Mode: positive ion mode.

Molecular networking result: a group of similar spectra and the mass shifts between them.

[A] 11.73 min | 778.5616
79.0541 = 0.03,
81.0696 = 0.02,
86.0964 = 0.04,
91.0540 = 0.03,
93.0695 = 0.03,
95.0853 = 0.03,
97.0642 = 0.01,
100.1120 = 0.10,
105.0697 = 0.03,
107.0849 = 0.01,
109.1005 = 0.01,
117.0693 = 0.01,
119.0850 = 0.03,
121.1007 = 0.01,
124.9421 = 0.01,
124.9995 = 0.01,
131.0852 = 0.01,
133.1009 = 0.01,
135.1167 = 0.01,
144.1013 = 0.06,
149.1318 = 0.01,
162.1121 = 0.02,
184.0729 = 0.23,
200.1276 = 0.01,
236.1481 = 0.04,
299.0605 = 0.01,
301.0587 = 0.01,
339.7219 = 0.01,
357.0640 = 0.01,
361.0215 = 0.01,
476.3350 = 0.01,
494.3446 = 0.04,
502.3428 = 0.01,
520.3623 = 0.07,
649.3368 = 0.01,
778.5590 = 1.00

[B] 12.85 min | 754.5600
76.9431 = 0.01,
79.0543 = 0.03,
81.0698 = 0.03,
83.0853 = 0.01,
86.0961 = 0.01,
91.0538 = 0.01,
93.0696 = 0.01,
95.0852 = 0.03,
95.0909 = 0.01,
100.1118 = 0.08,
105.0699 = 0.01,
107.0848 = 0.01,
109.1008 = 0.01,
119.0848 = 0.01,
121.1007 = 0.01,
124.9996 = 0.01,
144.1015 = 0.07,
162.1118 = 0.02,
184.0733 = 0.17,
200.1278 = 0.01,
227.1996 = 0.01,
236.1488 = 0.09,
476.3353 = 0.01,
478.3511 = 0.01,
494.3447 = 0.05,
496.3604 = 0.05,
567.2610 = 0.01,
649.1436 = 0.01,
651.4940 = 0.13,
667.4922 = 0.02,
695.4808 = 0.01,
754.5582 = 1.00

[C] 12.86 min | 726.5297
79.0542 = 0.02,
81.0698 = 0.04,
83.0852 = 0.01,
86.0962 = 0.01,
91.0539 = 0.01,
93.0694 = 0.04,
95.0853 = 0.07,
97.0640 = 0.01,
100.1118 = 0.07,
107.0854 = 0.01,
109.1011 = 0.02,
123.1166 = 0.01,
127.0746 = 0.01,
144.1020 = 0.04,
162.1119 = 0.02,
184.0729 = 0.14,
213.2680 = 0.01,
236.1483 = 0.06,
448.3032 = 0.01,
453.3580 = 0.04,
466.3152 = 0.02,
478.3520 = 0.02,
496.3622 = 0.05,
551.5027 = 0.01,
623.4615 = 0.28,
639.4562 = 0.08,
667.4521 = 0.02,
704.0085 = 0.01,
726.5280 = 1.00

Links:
B to A: +24.0016, +C2
C to B: +28.0303, +C2H4

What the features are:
A: DGTS 38:9, C48H75NO7, [M+H]+; DGTS or DGTA betaine lipid by its class-specific fragments.
B: DGTS or DGTA betaine lipid; DGTS 36:7; C46H75NO7; [M+H]+.
C: DGTS or DGTA betaine lipid; DGTS 34:7; C44H71NO7; [M+H]+.
